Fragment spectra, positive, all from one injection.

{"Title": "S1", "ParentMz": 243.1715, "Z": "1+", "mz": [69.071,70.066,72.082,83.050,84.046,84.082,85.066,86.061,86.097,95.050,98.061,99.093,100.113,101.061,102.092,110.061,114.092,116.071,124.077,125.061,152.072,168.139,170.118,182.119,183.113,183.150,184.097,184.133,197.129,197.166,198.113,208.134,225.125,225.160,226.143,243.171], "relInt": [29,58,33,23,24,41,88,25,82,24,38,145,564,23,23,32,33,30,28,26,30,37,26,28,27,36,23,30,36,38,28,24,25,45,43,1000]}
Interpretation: The ion is C12H23N2O3+. Likely class: Carboxylic acids and derivatives. Confidence 1.00. RT 2.8 min.
Peak formulas, by exact mass: 69.071: C5H9+ loss of C7H14N2O3 | 70.066: C4H8N+ loss of C8H15NO3 | 72.082: C4H10N+ loss of C8H13NO3 | 83.050: C5H7O+ loss of C7H16N2O2 | 84.046: C4H6NO+ loss of C8H17NO2 | 84.082: C5H10N+ loss of C7H13NO3 | 85.066: C5H9O+ loss of C7H14N2O2 | 86.061: C4H8NO+ loss of C8H15NO2 | 86.097: C5H12N+ loss of C7H11NO3 | 95.050: C6H7O+ loss of C6H16N2O2 | 98.061: C5H8NO+ loss of C7H15NO2 | 99.093: C5H11N2+ loss of C7H12O3 | 100.113: C6H14N+ loss of C6H9NO3 | 101.061: C5H9O2+ loss of C7H14N2O | 110.061: C6H8NO+ loss of C6H15NO2 | 114.092: C6H12NO+ loss of C6H11NO2 | 116.071: C5H10NO2+ loss of C7H13NO | 124.077: C7H10NO+ loss of C5H13NO2 | 125.061: C7H9O2+ loss of C5H14N2O | 168.139: C10H18NO+ loss of C2H5NO2 | 170.118: C9H16NO2+ loss of C3H7NO | 182.119: C10H16NO2+ loss of C2H7NO | 183.113: C9H15N2O2+ loss of C3H8O | 183.150: C10H19N2O+ loss of C2H4O2 | 184.097: C9H14NO3+ loss of C3H9N | 197.129: C10H17N2O2+ loss of C2H6O | 197.166: C11H21N2O+ loss of CH2O2 | 198.113: C10H16NO3+ loss of C2H7N | 208.134: C12H18NO2+ loss of H2O + NH3 | 243.171: C12H23N2O3+ (precursor)

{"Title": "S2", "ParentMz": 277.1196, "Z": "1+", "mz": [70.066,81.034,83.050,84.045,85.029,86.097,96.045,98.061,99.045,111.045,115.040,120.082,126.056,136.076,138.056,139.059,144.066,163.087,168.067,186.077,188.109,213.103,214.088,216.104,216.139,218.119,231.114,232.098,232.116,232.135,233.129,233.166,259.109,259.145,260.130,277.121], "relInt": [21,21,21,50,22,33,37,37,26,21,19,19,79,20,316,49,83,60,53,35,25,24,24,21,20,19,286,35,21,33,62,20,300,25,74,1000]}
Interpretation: The ion is C14H17N2O4+. Confidence 1.00. RT 2.7 min.
Peak formulas, by exact mass: 70.066: C4H8N+ | 81.034: C5H5O+ loss of C9H12N2O3 | 83.050: C5H7O+ loss of C9H10N2O3 | 84.045: C4H6NO+ loss of C10H11NO3 | 85.029: C4H5O2+ loss of C10H12N2O2 | 86.097: C5H12N+ loss of C9H5NO4 | 96.045: C5H6NO+ loss of C9H11NO3 | 98.061: C5H8NO+ loss of C9H9NO3 | 99.045: C5H7O2+ loss of C9H10N2O2 | 111.045: C6H7O2+ loss of C8H10N2O2 | 115.040: C5H7O3+ loss of C9H10N2O | 120.082: C8H10N+ loss of C6H7NO4 | 126.056: C6H8NO2+ loss of C8H9NO2 | 136.076: C8H10NO+ loss of C6H7NO3 | 138.056: C7H8NO2+ loss of C7H9NO2 | 144.066: C6H10NO3+ loss of C8H7NO | 163.087: C9H11N2O+ loss of C5H6O3 | 168.067: C8H10NO3+ loss of C6H7NO | 186.077: C8H12NO4+ loss of C6H5N | 188.109: C12H14NO+ loss of C2H3NO3 | 213.103: C13H13N2O+ loss of CH2O2 + H2O | 214.088: C13H12NO2+ loss of CH5NO2 | 216.104: C13H14NO2+ loss of CH3NO2 | 218.119: C13H16NO2+ loss of CHNO2 | 231.114: C13H15N2O2+ loss of CH2O2 | 232.098: C13H14NO3+ loss of CH3NO | 233.129: C13H17N2O2+ loss of CO2 | 259.109: C14H15N2O3+ loss of H2O | 277.121: C14H17N2O4+ (precursor)

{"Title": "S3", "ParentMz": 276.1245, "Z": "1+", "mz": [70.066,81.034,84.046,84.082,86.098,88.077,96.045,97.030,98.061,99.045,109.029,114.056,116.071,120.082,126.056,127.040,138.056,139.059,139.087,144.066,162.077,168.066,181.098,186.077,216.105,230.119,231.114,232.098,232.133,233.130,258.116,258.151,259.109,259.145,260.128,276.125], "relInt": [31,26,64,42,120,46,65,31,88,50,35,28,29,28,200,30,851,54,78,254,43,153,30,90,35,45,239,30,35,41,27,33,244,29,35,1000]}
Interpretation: The ion is C15H18NO4+. Confidence 0.99. RT 2.7 min.
Peak formulas, by exact mass: 84.046: C4H6NO+ loss of C11H12O3 | 84.082: C5H10N+ loss of C10H8O4 | 86.098: C5H12N+ loss of C10H6O4 | 88.077: C4H10NO+ loss of C11H8O3 | 96.045: C5H6NO+ loss of C10H12O3 | 98.061: C5H8NO+ loss of C10H10O3 | 99.045: C5H7O2+ loss of C10H11NO2 | 109.029: C6H5O2+ loss of C9H13NO2 | 126.056: C6H8NO2+ loss of C9H10O2 | 138.056: C7H8NO2+ loss of C8H10O2 | 144.066: C6H10NO3+ loss of C9H8O | 162.077: C6H12NO4+ loss of C9H6 | 168.066: C8H10NO3+ loss of C7H8O | 186.077: C8H12NO4+ loss of C7H6 | 230.119: C14H16NO2+ loss of CH2O2 | 276.125: C15H18NO4+ (precursor)

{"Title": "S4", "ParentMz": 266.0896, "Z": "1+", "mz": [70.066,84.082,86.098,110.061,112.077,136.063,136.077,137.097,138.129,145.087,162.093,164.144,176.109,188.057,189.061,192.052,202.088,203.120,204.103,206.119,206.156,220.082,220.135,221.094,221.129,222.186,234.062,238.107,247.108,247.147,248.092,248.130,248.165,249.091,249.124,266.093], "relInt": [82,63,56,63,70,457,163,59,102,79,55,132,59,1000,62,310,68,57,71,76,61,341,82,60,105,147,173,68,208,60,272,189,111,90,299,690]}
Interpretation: Ion C10H12N5O4+, likely [M+H]+ of C10H11N5O4; structure open. Confidence 0.95. RT 2.8 min.
Peak formulas, by exact mass: 70.066: C4H8N+ loss of C6H4N4O4 | 110.061: C6H8NO+ loss of C4H4N4O3 | 112.077: C6H10NO+ loss of C4H2N4O3 | 136.063: C5H6N5+ loss of C5H6O4 | 136.077: C8H10NO+ loss of C2H2N4O3 | 188.057: C8H6N5O+ loss of C2H6O3 | 192.052: C7H6N5O2+ loss of C3H6O2 | 234.062: C9H8N5O3+ loss of CH4O | 266.093: C10H12N5O4+ (precursor)

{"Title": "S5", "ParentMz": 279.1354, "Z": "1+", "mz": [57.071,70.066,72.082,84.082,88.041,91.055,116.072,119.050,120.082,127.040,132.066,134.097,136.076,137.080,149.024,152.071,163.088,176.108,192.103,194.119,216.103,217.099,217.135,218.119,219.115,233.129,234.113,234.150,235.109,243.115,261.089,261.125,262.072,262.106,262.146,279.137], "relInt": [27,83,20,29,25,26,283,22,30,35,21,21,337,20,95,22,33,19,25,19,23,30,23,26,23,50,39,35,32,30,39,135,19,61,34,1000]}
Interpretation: The ion is C14H19N2O4+. Likely class: Carboxylic acids and derivatives. Confidence 1.00. RT 2.7 min.
Peak formulas, by exact mass: 57.071: C4H9+ | 70.066: C4H8N+ | 72.082: C4H10N+ | 84.082: C5H10N+ loss of C9H9NO4 | 88.041: C3H6NO2+ loss of C11H13NO2 | 91.055: C7H7+ loss of C7H12N2O4 | 116.072: C5H10NO2+ loss of C9H9NO2 | 119.050: C8H7O+ loss of C6H12N2O3 | 120.082: C8H10N+ loss of C6H9NO4 | 127.040: C6H7O3+ loss of C8H12N2O | 132.066: C5H10NO3+ loss of C9H9NO | 134.097: C9H12N+ loss of C5H7NO4 | 136.076: C8H10NO+ loss of C6H9NO3 | 149.024: C8H5O3+ loss of C6H14N2O | 152.071: C8H10NO2+ loss of C6H9NO2 | 163.088: C9H11N2O+ loss of C5H8O3 | 176.108: C11H14NO+ loss of C3H5NO3 | 192.103: C11H14NO2+ loss of C3H5NO2 | 194.119: C11H16NO2+ loss of C3H3NO2 | 216.103: C13H14NO2+ loss of CH5NO2 | 217.099: C12H13N2O2+ loss of C2H6O2 | 217.135: C13H17N2O+ loss of CH2O3 | 218.119: C13H16NO2+ loss of CH3NO2 | 219.115: C12H15N2O2+ loss of C2H4O2 | 233.129: C13H17N2O2+ loss of CH2O2 | 234.113: C13H16NO3+ loss of CH3NO | 235.109: C12H15N2O3+ loss of C2H4O | 243.115: C14H15N2O2+ loss of 2 H2O | 261.125: C14H17N2O3+ loss of H2O | 279.137: C14H19N2O4+ (precursor)

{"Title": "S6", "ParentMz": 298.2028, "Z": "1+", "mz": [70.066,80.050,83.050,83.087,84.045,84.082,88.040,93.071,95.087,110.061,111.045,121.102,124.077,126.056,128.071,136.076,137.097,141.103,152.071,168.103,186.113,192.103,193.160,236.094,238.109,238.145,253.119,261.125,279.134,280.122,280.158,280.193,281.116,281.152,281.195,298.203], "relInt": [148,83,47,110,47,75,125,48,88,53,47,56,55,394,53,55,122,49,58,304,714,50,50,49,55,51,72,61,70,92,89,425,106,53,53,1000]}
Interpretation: Ion C16H28NO4+, likely [M+H]+ of C16H27NO4; structure open. Confidence 0.77. RT 2.7 min.
Peak formulas, by exact mass: 70.066: C4H8N+ | 80.050: C5H6N+ | 83.050: C5H7O+ | 83.087: C6H11+ | 84.045: C4H6NO+ | 84.082: C5H10N+ | 88.040: C3H6NO2+ | 93.071: C7H9+ | 95.087: C7H11+ | 110.061: C6H8NO+ loss of C10H20O3 | 111.045: C6H7O2+ loss of C10H21NO2 | 124.077: C7H10NO+ loss of C9H18O3 | 126.056: C6H8NO2+ loss of C10H20O2 | 128.071: C6H10NO2+ loss of C10H18O2 | 136.076: C8H10NO+ loss of C8H18O3 | 137.097: C9H13O+ loss of C7H15NO3 | 152.071: C8H10NO2+ loss of C8H18O2 | 168.103: C9H14NO2+ loss of C7H14O2 | 186.113: C9H16NO3+ loss of C7H12O | 193.160: C13H21O+ loss of C3H7NO3 | 238.145: C13H20NO3+ loss of C3H8O | 280.193: C16H26NO3+ loss of H2O | 298.203: C16H28NO4+ (precursor)

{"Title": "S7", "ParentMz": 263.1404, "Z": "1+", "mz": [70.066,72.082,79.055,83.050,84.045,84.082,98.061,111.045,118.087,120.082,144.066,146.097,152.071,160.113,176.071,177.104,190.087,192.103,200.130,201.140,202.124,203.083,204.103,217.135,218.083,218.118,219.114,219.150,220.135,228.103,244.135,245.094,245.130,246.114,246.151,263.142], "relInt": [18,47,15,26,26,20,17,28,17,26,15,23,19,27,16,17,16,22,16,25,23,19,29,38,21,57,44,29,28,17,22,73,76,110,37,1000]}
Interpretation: The ion is C14H19N2O3+. Confidence 0.99. RT 2.7 min.
Peak formulas, by exact mass: 70.066: C4H8N+ loss of C10H11NO3 | 72.082: C4H10N+ loss of C10H9NO3 | 79.055: C6H7+ loss of C8H12N2O3 | 83.050: C5H7O+ loss of C9H12N2O2 | 84.045: C4H6NO+ loss of C10H13NO2 | 84.082: C5H10N+ loss of C9H9NO3 | 98.061: C5H8NO+ loss of C9H11NO2 | 111.045: C6H7O2+ loss of C8H12N2O | 118.087: C5H12NO2+ loss of C9H7NO | 120.082: C8H10N+ loss of C6H9NO3 | 144.066: C6H10NO3+ loss of C8H9N | 146.097: C10H12N+ loss of C4H7NO3 | 152.071: C8H10NO2+ loss of C6H9NO | 160.113: C11H14N+ loss of C3H5NO3 | 176.071: C10H10NO2+ loss of C4H9NO | 177.104: C10H13N2O+ loss of C4H6O2 | 190.087: C11H12NO2+ loss of C3H7NO | 192.103: C11H14NO2+ loss of C3H5NO | 201.140: C13H17N2+ loss of CH2O3 | 202.124: C13H16NO+ loss of CH3NO2 | 203.083: C11H11N2O2+ loss of C3H8O | 204.103: C12H14NO2+ loss of C2H5NO | 217.135: C13H17N2O+ loss of CH2O2 | 218.083: C12H12NO3+ loss of C2H7N | 218.118: C13H16NO2+ loss of CH3NO | 219.114: C12H15N2O2+ loss of C2H4O | 219.150: C13H19N2O+ loss of CO2 | 220.135: C13H18NO2+ loss of HNCO | 228.103: C14H14NO2+ loss of H2O + NH3 | 245.130: C14H17N2O2+ loss of H2O | 246.114: C14H16NO3+ loss of NH3 | 263.142: C14H19N2O3+ (precursor)

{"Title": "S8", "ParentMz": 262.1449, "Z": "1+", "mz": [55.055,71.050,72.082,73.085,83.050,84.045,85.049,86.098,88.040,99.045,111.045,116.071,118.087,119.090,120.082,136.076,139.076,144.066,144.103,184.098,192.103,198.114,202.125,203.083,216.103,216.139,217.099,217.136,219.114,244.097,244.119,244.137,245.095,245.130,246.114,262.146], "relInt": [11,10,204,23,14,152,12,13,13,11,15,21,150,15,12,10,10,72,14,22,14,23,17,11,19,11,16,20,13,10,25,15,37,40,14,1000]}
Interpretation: The ion is C15H20NO3+. Confidence 0.99. RT 2.6 min.
Peak formulas, by exact mass: 55.055: C4H7+ | 71.050: C4H7O+ loss of C11H13NO2 | 72.082: C4H10N+ loss of C11H10O3 | 83.050: C5H7O+ loss of C10H13NO2 | 84.045: C4H6NO+ loss of C11H14O2 | 86.098: C5H12N+ loss of C10H8O3 | 88.040: C3H6NO2+ loss of C12H14O | 99.045: C5H7O2+ loss of C10H13NO | 111.045: C6H7O2+ loss of C9H13NO | 116.071: C5H10NO2+ loss of C10H10O | 118.087: C5H12NO2+ loss of C10H8O | 120.082: C8H10N+ loss of C7H10O3 | 136.076: C8H10NO+ loss of C7H10O2 | 139.076: C8H11O2+ loss of C7H9NO | 144.066: C6H10NO3+ loss of C9H10 | 144.103: C7H14NO2+ loss of C8H6O | 184.098: C9H14NO3+ loss of C6H6 | 192.103: C11H14NO2+ loss of C4H6O | 198.114: C10H16NO3+ loss of C5H4 | 202.125: C13H16NO+ loss of C2H4O2 | 216.103: C13H14NO2+ loss of C2H6O | 216.139: C14H18NO+ loss of CH2O2 | 246.114: C14H16NO3+ loss of CH4 | 262.146: C15H20NO3+ (precursor)

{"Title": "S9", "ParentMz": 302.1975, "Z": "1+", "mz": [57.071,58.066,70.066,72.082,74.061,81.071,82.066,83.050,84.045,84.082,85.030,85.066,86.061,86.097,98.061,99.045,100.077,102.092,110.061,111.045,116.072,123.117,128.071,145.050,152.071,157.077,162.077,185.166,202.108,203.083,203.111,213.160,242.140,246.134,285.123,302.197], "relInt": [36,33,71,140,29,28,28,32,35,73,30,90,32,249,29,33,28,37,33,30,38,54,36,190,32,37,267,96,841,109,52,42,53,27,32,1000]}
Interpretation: Tentative composition C15H28NO5+. Confidence 0.61. RT 2.6 min.
Peak formulas, by exact mass: 57.071: C4H9+ | 70.066: C4H8N+ | 72.082: C4H10N+ | 84.045: C4H6NO+ | 84.082: C5H10N+ | 85.066: C5H9O+ | 86.097: C5H12N+ | 102.092: C5H12NO+ | 116.072: C5H10NO2+ loss of C10H18O3 | 123.117: C9H15+ loss of C6H13NO5 | 128.071: C6H10NO2+ loss of C9H18O3 | 145.050: C6H9O4+ loss of C9H19NO | 162.077: C6H12NO4+ loss of C9H16O | 202.108: C9H16NO4+ loss of C6H12O | 242.140: C12H20NO4+ loss of C3H8O | 302.197: C15H28NO5+ (precursor)
Structure candidates for C15H27NO5 [M+H]+, most likely first: CC1(C)CC(O)CC(C)(C)N1CCOC(=O)CCC(=O)O (0.20) | CC1(C)CC(O)CC(C)(C)N1C(CCCC(=O)O)C(=O)O (in silico) (0.09) | CC1(C)CC(O)CC(C)(C)N1CCOC(=O)CCOC=O (0.04) | none of these (0.67)

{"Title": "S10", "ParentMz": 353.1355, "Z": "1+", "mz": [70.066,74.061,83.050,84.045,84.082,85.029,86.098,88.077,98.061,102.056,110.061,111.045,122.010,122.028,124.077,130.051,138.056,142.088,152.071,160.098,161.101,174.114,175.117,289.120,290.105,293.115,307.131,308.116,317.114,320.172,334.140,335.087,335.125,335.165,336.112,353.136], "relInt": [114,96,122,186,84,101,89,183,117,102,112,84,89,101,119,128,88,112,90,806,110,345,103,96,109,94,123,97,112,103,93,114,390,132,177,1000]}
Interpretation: The ion is C16H21N2O7+. Confidence 0.98. RT 2.7 min.
Peak formulas, by exact mass: 70.066: C4H8N+ | 74.061: C3H8NO+ | 83.050: C5H7O+ | 84.045: C4H6NO+ | 84.082: C5H10N+ | 85.029: C4H5O2+ | 86.098: C5H12N+ | 88.077: C4H10NO+ | 98.061: C5H8NO+ | 102.056: C4H8NO2+ | 110.061: C6H8NO+ | 111.045: C6H7O2+ | 124.077: C7H10NO+ | 130.051: C5H8NO3+ | 138.056: C7H8NO2+ | 142.088: C7H12NO2+ | 152.071: C8H10NO2+ | 160.098: C7H14NO3+ loss of C9H7NO4 | 174.114: C8H16NO3+ loss of C8H5NO4 | 289.120: C15H17N2O4+ loss of CH2O2 + H2O | 290.105: C15H16NO5+ loss of CH5NO2 | 293.115: C14H17N2O5+ loss of C2H4O2 | 307.131: C15H19N2O5+ loss of CH2O2 | 317.114: C16H17N2O5+ loss of 2 H2O | 335.125: C16H19N2O6+ loss of H2O | 353.136: C16H21N2O7+ (precursor)

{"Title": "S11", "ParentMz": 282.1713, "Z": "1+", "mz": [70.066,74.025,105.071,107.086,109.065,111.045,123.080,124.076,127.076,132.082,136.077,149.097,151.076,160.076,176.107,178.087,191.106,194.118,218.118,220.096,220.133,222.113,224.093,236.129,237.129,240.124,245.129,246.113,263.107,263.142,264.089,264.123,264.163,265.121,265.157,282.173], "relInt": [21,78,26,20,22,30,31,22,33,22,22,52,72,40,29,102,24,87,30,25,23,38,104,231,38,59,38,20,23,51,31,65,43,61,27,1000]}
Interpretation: The ion is C15H24NO4+. Confidence 1.00. RT 2.8 min.
Peak formulas, by exact mass: 70.066: C4H8N+ | 74.025: C2H4NO2+ | 105.071: C8H9+ loss of C7H15NO4 | 107.086: C8H11+ loss of C7H13NO4 | 109.065: C7H9O+ loss of C8H15NO3 | 111.045: C6H7O2+ loss of C9H17NO2 | 124.076: C7H10NO+ loss of C8H14O3 | 127.076: C7H11O2+ loss of C8H13NO2 | 132.082: C9H10N+ loss of C6H14O4 | 136.077: C8H10NO+ loss of C7H14O3 | 149.097: C10H13O+ loss of C5H11NO3 | 151.076: C9H11O2+ loss of C6H13NO2 | 176.107: C11H14NO+ loss of C4H10O3 | 178.087: C10H12NO2+ loss of C5H12O2 | 194.118: C11H16NO2+ loss of C4H8O2 | 218.118: C13H16NO2+ loss of C2H8O2 | 222.113: C12H16NO3+ loss of C3H8O | 224.093: C11H14NO4+ loss of C4H10 | 236.129: C13H18NO3+ loss of C2H6O | 240.124: C12H18NO4+ loss of C3H6 | 282.173: C15H24NO4+ (precursor)

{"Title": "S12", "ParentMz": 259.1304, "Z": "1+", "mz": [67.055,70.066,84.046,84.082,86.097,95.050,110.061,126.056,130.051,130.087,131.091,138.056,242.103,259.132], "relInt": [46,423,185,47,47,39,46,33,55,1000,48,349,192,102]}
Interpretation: Ion C11H19N2O5+, likely [M+H]+ of C11H18N2O5; structure open. Likely class: Carboxylic acids and derivatives. Confidence 0.95. RT 2.5 min.
Peak formulas, by exact mass: 67.055: C5H7+ loss of C6H12N2O5 | 70.066: C4H8N+ loss of C7H11NO5 | 84.046: C4H6NO+ loss of C7H13NO4 | 84.082: C5H10N+ loss of C6H9NO5 | 86.097: C5H12N+ loss of C6H7NO5 | 110.061: C6H8NO+ loss of C5H11NO4 | 130.051: C5H8NO3+ loss of C6H11NO2 | 130.087: C6H12NO2+ loss of C5H7NO3 | 138.056: C7H8NO2+ loss of C4H11NO3 | 242.103: C11H16NO5+ loss of NH3 | 259.132: C11H19N2O5+ (precursor)
Structure candidates for C11H18N2O5 [M+H]+, most likely first: COC(=O)C1CCCN1C(=O)CCC(N)C(=O)O (in silico) (0.14) | none of these (0.86)

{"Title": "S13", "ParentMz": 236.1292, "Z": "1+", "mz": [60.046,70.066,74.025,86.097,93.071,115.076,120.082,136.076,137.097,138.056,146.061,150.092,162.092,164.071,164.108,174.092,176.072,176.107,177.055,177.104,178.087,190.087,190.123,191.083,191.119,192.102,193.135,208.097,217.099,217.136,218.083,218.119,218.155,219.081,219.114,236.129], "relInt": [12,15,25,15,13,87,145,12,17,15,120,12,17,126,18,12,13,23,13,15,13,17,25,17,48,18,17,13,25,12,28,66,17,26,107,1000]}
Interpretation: The ion is C13H18NO3+. Confidence 1.00. RT 2.6 min.
Peak formulas, by exact mass: 60.046: C2H6NO+ loss of C11H12O2 | 70.066: C4H8N+ loss of C9H10O3 | 74.025: C2H4NO2+ loss of C11H14O | 86.097: C5H12N+ loss of C8H6O3 | 93.071: C7H9+ loss of C6H9NO3 | 115.076: C6H11O2+ loss of C7H7NO | 120.082: C8H10N+ loss of C5H8O3 | 136.076: C8H10NO+ loss of C5H8O2 | 137.097: C9H13O+ loss of C4H5NO2 | 138.056: C7H8NO2+ loss of C6H10O | 146.061: C9H8NO+ loss of C4H10O2 | 150.092: C9H12NO+ loss of C4H6O2 | 162.092: C10H12NO+ loss of C3H6O2 | 164.071: C9H10NO2+ loss of C4H8O | 164.108: C10H14NO+ loss of C3H4O2 | 174.092: C11H12NO+ loss of C2H6O2 | 176.072: C10H10NO2+ loss of C3H8O | 176.107: C11H14NO+ loss of C2H4O2 | 177.055: C10H9O3+ loss of C3H9N | 178.087: C10H12NO2+ loss of C3H6O | 190.087: C11H12NO2+ loss of C2H6O | 190.123: C12H16NO+ loss of CH2O2 | 192.102: C11H14NO2+ loss of C2H4O | 208.097: C11H14NO3+ loss of C2H4 | 218.119: C13H16NO2+ loss of H2O | 236.129: C13H18NO3+ (precursor)

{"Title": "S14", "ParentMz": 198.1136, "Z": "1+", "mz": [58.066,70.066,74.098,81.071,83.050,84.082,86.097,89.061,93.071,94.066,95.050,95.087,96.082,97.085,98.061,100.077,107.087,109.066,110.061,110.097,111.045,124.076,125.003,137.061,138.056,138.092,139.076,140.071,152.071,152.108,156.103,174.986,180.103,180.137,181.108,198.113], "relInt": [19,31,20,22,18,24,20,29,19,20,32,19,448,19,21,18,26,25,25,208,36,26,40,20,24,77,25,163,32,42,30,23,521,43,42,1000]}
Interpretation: Ion C10H16NO3+, likely [M+H]+ of C10H15NO3; structure open. Confidence 0.73. RT 2.6 min.
Peak formulas, by exact mass: 70.066: C4H8N+ loss of C6H8O3 | 81.071: C6H9+ loss of C4H7NO3 | 84.082: C5H10N+ loss of C5H6O3 | 89.061: C4H9O2+ loss of C6H7NO | 95.050: C6H7O+ loss of C4H9NO2 | 96.082: C6H10N+ loss of C4H6O3 | 107.087: C8H11+ loss of C2H5NO3 | 109.066: C7H9O+ loss of C3H7NO2 | 110.061: C6H8NO+ loss of C4H8O2 | 110.097: C7H12N+ loss of C3H4O3 | 111.045: C6H7O2+ loss of C4H9NO | 124.076: C7H10NO+ loss of C3H6O2 | 138.056: C7H8NO2+ loss of C3H8O | 138.092: C8H12NO+ loss of C2H4O2 | 139.076: C8H11O2+ loss of C2H5NO | 140.071: C7H10NO2+ loss of C3H6O | 152.071: C8H10NO2+ loss of C2H6O | 152.108: C9H14NO+ loss of CH2O2 | 156.103: C8H14NO2+ loss of C2H2O | 180.103: C10H14NO2+ loss of H2O | 198.113: C10H16NO3+ (precursor)

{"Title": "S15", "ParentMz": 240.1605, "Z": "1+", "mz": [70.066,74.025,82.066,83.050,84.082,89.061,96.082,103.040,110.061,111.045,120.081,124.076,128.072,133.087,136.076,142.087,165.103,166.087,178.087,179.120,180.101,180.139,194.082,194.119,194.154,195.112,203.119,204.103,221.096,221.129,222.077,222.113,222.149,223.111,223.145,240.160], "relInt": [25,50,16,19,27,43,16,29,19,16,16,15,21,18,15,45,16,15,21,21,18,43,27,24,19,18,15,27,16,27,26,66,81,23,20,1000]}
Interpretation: The ion is C13H22NO3+. Confidence 0.99. RT 2.8 min.
Peak formulas, by exact mass: 70.066: C4H8N+ loss of C9H14O3 | 74.025: C2H4NO2+ loss of C11H18O | 82.066: C5H8N+ loss of C8H14O3 | 83.050: C5H7O+ loss of C8H15NO2 | 84.082: C5H10N+ loss of C8H12O3 | 96.082: C6H10N+ loss of C7H12O3 | 103.040: C4H7O3+ loss of C9H15N | 110.061: C6H8NO+ loss of C7H14O2 | 111.045: C6H7O2+ loss of C7H15NO | 120.081: C8H10N+ loss of C5H12O3 | 124.076: C7H10NO+ loss of C6H12O2 | 128.072: C6H10NO2+ loss of C7H12O | 136.076: C8H10NO+ loss of C5H12O2 | 142.087: C7H12NO2+ loss of C6H10O | 166.087: C9H12NO2+ loss of C4H10O | 178.087: C10H12NO2+ loss of C3H10O | 180.139: C11H18NO+ loss of C2H4O2 | 194.119: C11H16NO2+ loss of C2H6O | 222.149: C13H20NO2+ loss of H2O | 240.160: C13H22NO3+ (precursor)

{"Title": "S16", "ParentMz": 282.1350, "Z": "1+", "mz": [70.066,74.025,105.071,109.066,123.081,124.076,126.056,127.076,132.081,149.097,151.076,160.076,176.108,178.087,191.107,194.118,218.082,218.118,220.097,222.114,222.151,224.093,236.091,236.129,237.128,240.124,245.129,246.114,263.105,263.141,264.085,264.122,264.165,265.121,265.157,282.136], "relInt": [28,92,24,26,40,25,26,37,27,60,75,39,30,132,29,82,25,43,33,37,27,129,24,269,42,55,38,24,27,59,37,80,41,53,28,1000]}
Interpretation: Ion C14H20NO5+, likely [M+H]+ of C14H19NO5; structure open. Confidence 0.90. RT 2.7 min.
Peak formulas, by exact mass: 70.066: C4H8N+ | 74.025: C2H4NO2+ | 105.071: C8H9+ loss of C6H11NO5 | 109.066: C7H9O+ loss of C7H11NO4 | 124.076: C7H10NO+ loss of C7H10O4 | 126.056: C6H8NO2+ loss of C8H12O3 | 127.076: C7H11O2+ loss of C7H9NO3 | 132.081: C9H10N+ loss of C5H10O5 | 149.097: C10H13O+ loss of C4H7NO4 | 151.076: C9H11O2+ loss of C5H9NO3 | 160.076: C10H10NO+ loss of C4H10O4 | 176.108: C11H14NO+ loss of C3H6O4 | 178.087: C10H12NO2+ loss of C4H8O3 | 191.107: C12H15O2+ loss of C2H5NO3 | 194.118: C11H16NO2+ loss of C3H4O3 | 218.082: C12H12NO3+ loss of C2H8O2 | 218.118: C13H16NO2+ loss of CH2O2 + H2O | 220.097: C12H14NO3+ loss of C2H6O2 | 222.114: C12H16NO3+ loss of C2H4O2 | 224.093: C11H14NO4+ loss of C3H6O | 236.129: C13H18NO3+ loss of CH2O2 | 240.124: C12H18NO4+ loss of C2H2O | 246.114: C14H16NO3+ loss of 2 H2O | 282.136: C14H20NO5+ (precursor)
Structure candidates for C14H19NO5 [M+H]+, most likely first: CC(=O)C=CC=C(C)C1CNC(C(=O)O)C1CC(=O)O (in silico) (0.22) | none of these (0.78)

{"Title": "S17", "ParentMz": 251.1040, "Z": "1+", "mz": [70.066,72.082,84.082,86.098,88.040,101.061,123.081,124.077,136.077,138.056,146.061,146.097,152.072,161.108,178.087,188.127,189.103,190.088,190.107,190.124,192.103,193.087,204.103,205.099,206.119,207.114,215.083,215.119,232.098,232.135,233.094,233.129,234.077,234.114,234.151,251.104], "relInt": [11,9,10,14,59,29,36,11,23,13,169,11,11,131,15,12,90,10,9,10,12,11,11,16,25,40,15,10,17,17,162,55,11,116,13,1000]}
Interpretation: The ion is C12H15N2O4+. Confidence 0.94. RT 2.6 min.
Peak formulas, by exact mass: 70.066: C4H8N+ loss of C8H7NO4 | 72.082: C4H10N+ loss of C8H5NO4 | 84.082: C5H10N+ loss of C7H5NO4 | 88.040: C3H6NO2+ loss of C9H9NO2 | 101.061: C5H9O2+ loss of C7H6N2O2 | 124.077: C7H10NO+ loss of C5H5NO3 | 136.077: C8H10NO+ loss of C4H5NO3 | 138.056: C7H8NO2+ loss of C5H7NO2 | 146.061: C9H8NO+ loss of C3H7NO3 | 146.097: C10H12N+ loss of C2H3NO4 | 152.072: C8H10NO2+ loss of C4H5NO2 | 161.108: C10H13N2+ loss of C2H2O4 | 178.087: C10H12NO2+ loss of C2H3NO2 | 189.103: C11H13N2O+ loss of CH2O3 | 190.088: C11H12NO2+ loss of CH3NO2 | 192.103: C11H14NO2+ loss of CHNO2 | 193.087: C11H13O3+ loss of CH2N2O | 205.099: C11H13N2O2+ loss of CH2O2 | 207.114: C11H15N2O2+ loss of CO2 | 215.083: C12H11N2O2+ loss of 2 H2O | 233.094: C12H13N2O3+ loss of H2O | 234.077: C12H12NO4+ loss of NH3 | 251.104: C12H15N2O4+ (precursor)

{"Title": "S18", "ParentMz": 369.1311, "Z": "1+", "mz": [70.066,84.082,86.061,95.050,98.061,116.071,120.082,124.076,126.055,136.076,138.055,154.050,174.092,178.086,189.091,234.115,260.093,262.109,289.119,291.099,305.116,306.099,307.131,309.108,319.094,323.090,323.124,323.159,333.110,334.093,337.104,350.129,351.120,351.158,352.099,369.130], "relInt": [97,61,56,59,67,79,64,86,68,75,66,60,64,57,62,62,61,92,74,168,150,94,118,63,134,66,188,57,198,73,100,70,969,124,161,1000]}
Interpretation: The ion is C16H21N2O8+. Confidence 0.91. RT 2.7 min.
Peak formulas, by exact mass: 70.066: C4H8N+ | 84.082: C5H10N+ | 86.061: C4H8NO+ | 95.050: C6H7O+ | 98.061: C5H8NO+ | 116.071: C5H10NO2+ | 120.082: C8H10N+ | 124.076: C7H10NO+ | 126.055: C6H8NO2+ | 136.076: C8H10NO+ | 138.055: C7H8NO2+ | 174.092: C11H12NO+ loss of C5H9NO7 | 178.086: C10H12NO2+ loss of C6H9NO6 | 189.091: C12H13O2+ loss of C4H8N2O6 | 234.115: C13H16NO3+ loss of C3H5NO5 | 260.093: C14H14NO4+ loss of C2H7NO4 | 262.109: C14H16NO4+ loss of C2H5NO4 | 289.119: C15H17N2O4+ loss of CH4O4 | 291.099: C14H15N2O5+ loss of C2H6O3 | 305.116: C15H17N2O5+ loss of CH2O2 + H2O | 306.099: C15H16NO6+ loss of CH5NO2 | 307.131: C15H19N2O5+ loss of CH2O3 | 319.094: C15H15N2O6+ loss of CH6O2 | 323.090: C14H15N2O7+ loss of C2H6O | 323.124: C15H19N2O6+ loss of CH2O2 | 333.110: C16H17N2O6+ loss of 2 H2O | 334.093: C16H16NO7+ loss of H2O + NH3 | 337.104: C15H17N2O7+ loss of CH4O | 351.120: C16H19N2O7+ loss of H2O | 369.130: C16H21N2O8+ (precursor)

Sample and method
Listed for the study as a whole: Synechococcus, environmental samples
Mass spectrometer: Q Exactive
This injection: method: Pos mode, MS2
Study: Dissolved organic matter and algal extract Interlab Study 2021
